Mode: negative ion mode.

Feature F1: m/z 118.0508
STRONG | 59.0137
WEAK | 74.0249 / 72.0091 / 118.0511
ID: Ion C4H8NO3-, likely [M-H]- of C4H9NO3; structure open. RT 5.3 min. Energy setting: 40.
Annotated peaks: 118.0511 C4H8NO3- precursor; 59.0137 C2H3O2- (C2H5NO lost)
Chance of each structure for C4H9NO3 [M-H]-: threonine, CC(O)C(N)C(=O)O 0.44; N-hydroxy-N-(2-hydroxyethyl)acetamide, CC(=O)N(O)CCO 0.09; .gamma.-Amino-.beta.-hydroxybutyric acid, NCC(O)CC(=O)O 0.08; N-ethoxy-N-hydroxyacetamide, CCON(O)C(C)=O 0.08; N-hydroxy-N-(1-hydroxyethyl)acetamide, CC(=O)N(O)C(C)O 0.05; something else 0.26

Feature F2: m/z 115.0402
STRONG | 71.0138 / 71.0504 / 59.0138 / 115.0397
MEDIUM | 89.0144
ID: Ion C5H7O3-, likely [M-H]- of C5H8O3; structure open. RT 5.3 min. Energy setting: 40.
Annotated peaks: 115.0397 C5H7O3- precursor; 71.0504 C4H7O- (CO2 lost); 71.0138 C3H3O2- (C2H4O lost); 59.0138 C2H3O2- (C3H4O lost)
Chance of each structure for C5H8O3 [M-H]-: 5-oxopentanoate, O=CCCCC(=O)O 0.34; 2,3-dimethyloxirane-2-carboxylic acid, CC1OC1(C)C(=O)O 0.10; 2-Oxopentanoic acid, CCCC(=O)C(=O)O 0.05; 2-(3-methyloxiran-2-yl)acetic acid, CC1OC1CC(=O)O (in silico) 0.03; something else 0.48

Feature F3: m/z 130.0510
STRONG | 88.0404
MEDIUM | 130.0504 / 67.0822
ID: The ion is C5H8NO3-. RT 5.3 min. Energy setting: 40.
Annotated peaks: 130.0504 C5H8NO3- precursor; 88.0404 C3H6NO2- (C2H2O lost)

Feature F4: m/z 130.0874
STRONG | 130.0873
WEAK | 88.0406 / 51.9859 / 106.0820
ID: The ion is C6H12NO2-. RT 5.4 min. Energy setting: 40.
Annotated peaks: 130.0873 C6H12NO2- precursor; 88.0406 C3H6NO2- (C3H6 lost)

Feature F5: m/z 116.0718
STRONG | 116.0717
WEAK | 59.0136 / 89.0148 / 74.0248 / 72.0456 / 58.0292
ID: The ion is C5H10NO2-. RT 5.4 min. Energy setting: 40.
Annotated peaks: 116.0717 C5H10NO2- precursor; 74.0248 C2H4NO2- (C3H6 lost); 72.0456 C3H6NO- (C2H4O lost); 59.0136 C2H3O2- (C3H7N lost); 58.0292 C2H4NO- (C3H6O lost)

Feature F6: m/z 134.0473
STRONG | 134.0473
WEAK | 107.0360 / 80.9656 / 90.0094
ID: The ion is C5H4N5-. RT 5.4 min. Energy setting: 40.
Annotated peaks: 134.0473 C5H4N5- precursor; 107.0360 C4H3N4- (HCN lost); 90.0094 C4N3- (CH4N2 lost)

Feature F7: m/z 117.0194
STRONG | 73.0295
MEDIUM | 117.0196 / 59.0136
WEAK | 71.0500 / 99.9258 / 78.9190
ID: The ion is C4H5O4-. RT 5.4 min. Energy setting: 40.
Annotated peaks: 117.0196 C4H5O4- precursor; 73.0295 C3H5O2- (CO2 lost); 59.0136 C2H3O2- (C2H2O2 lost)

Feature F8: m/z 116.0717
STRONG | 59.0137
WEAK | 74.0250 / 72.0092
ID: The ion is C5H10NO2-. RT 5.5 min. Energy setting: 40.
Annotated peaks: 59.0137 C2H3O2- (C3H7N lost)

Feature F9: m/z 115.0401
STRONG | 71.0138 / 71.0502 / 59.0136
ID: Ion C5H7O3-, likely [M-H]- of C5H8O3; structure open. RT 5.5 min. Energy setting: 40.
Annotated peaks: 71.0502 C4H7O- (CO2 lost); 71.0138 C3H3O2- (C2H4O lost); 59.0136 C2H3O2- (C3H4O lost)
Chance of each structure for C5H8O3 [M-H]-: 5-oxopentanoate, O=CCCCC(=O)O 0.18; something else 0.82

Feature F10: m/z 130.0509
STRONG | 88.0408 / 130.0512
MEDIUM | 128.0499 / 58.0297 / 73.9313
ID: The ion is C5H8NO3-. Class: Carboxylic acids and derivatives. RT 5.5 min. Energy setting: 40.
Annotated peaks: 130.0512 C5H8NO3- precursor; 88.0408 C3H6NO2- (C2H2O lost); 58.0297 C2H4NO- (C3H4O2 lost)

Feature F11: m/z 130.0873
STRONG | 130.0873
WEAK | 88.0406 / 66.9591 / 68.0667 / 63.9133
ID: The ion is C6H12NO2-. RT 5.6 min. Energy setting: 40.
Annotated peaks: 130.0873 C6H12NO2- precursor; 88.0406 C3H6NO2- (C3H6 lost)

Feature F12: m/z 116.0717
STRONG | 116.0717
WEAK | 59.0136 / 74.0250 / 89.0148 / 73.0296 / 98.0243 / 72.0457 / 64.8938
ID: The ion is C5H10NO2-. Class: Carboxylic acids and derivatives. RT 5.6 min. Energy setting: 40.
Annotated peaks: 116.0717 C5H10NO2- precursor; 74.0250 C2H4NO2- (C3H6 lost); 73.0296 C3H5O2- (C2H5N lost); 72.0457 C3H6NO- (C2H4O lost); 59.0136 C2H3O2- (C3H7N lost)

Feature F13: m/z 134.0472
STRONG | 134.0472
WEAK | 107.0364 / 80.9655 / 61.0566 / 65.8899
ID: The ion is C5H4N5-. RT 5.6 min. Energy setting: 40.
Annotated peaks: 134.0472 C5H4N5- precursor; 107.0364 C4H3N4- (HCN lost)

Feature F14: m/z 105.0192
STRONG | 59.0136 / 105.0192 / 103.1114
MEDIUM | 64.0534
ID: The ion is C3H5O4-. RT 5.6 min. Energy setting: 40.
Annotated peaks: 105.0192 C3H5O4- precursor; 59.0136 C2H3O2- (CH2O2 lost)

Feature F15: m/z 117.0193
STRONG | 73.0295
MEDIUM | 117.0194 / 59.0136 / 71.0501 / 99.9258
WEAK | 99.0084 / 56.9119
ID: The ion is C4H5O4-. RT 5.6 min. Energy setting: 40.
Annotated peaks: 117.0194 C4H5O4- precursor; 99.0084 C4H3O3- (H2O lost); 73.0295 C3H5O2- (CO2 lost); 59.0136 C2H3O2- (C2H2O2 lost)

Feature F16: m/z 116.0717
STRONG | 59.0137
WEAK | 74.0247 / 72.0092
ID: The ion is C5H10NO2-. RT 5.6 min. Energy setting: 40.
Annotated peaks: 59.0137 C2H3O2- (C3H7N lost)

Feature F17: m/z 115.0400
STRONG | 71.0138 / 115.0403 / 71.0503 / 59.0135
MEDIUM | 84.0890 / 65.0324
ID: Ion C5H7O3-, likely [M-H]- of C5H8O3; structure open. RT 5.7 min. Energy setting: 40.
Annotated peaks: 115.0403 C5H7O3- precursor; 71.0503 C4H7O- (CO2 lost); 71.0138 C3H3O2- (C2H4O lost); 59.0135 C2H3O2- (C3H4O lost)
Chance of each structure for C5H8O3 [M-H]-: 5-oxopentanoate, O=CCCCC(=O)O 0.34; 2-(3-methyloxiran-2-yl)acetic acid, CC1OC1CC(=O)O (in silico) 0.03; 4-hydroxy-2-oxopentanal, CC(O)CC(=O)C=O (in silico) 0.03; something else 0.60

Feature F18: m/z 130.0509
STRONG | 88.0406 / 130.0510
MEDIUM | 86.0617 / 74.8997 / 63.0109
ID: The ion is C5H8NO3-. Class: Carboxylic acids and derivatives. RT 5.7 min. Energy setting: 40.
Annotated peaks: 130.0510 C5H8NO3- precursor; 88.0406 C3H6NO2- (C2H2O lost); 86.0617 C4H8NO- (CO2 lost); 63.0109 C4HN-•

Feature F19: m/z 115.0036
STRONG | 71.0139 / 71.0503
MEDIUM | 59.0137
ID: The ion is C4H3O4-. RT 5.7 min. Energy setting: 40.
Annotated peaks: 71.0139 C3H3O2- (CO2 lost); 59.0137 C2H3O2- (C2O2 lost)

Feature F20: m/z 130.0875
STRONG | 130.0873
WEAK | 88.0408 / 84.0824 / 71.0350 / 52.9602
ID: The ion is C6H12NO2-. RT 5.7 min. Energy setting: 40.
Annotated peaks: 130.0873 C6H12NO2- precursor; 88.0408 C3H6NO2- (C3H6 lost); 84.0824 C5H10N- (CH2O2 lost)

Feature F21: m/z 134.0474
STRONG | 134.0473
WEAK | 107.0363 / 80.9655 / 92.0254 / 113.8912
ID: The ion is C5H4N5-. RT 5.8 min. Energy setting: 40.
Annotated peaks: 134.0473 C5H4N5- precursor; 107.0363 C4H3N4- (HCN lost); 92.0254 C4H2N3- (CH2N2 lost)

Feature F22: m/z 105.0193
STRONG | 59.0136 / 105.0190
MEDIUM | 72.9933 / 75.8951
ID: The ion is C3H5O4-. RT 5.8 min. Energy setting: 40.
Annotated peaks: 105.0190 C3H5O4- precursor; 72.9933 C2HO3- (CH4O lost); 59.0136 C2H3O2- (CH2O2 lost)

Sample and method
Organism or sample type: Homo sapiens
Mass spectrometer: Thermo Q Exactive Plus Orbitrap
Clinical group: glioblastoma
Material: peripheral blood myeloid cells
This injection: treatment: PBMC; chromatography: HILIC; Water''s Xbridge amide (100 x 3mm, 3.5 um)
Project: Title: Myeloid cell-derived creatine in the hypoxic niche promotes glioblastoma growth
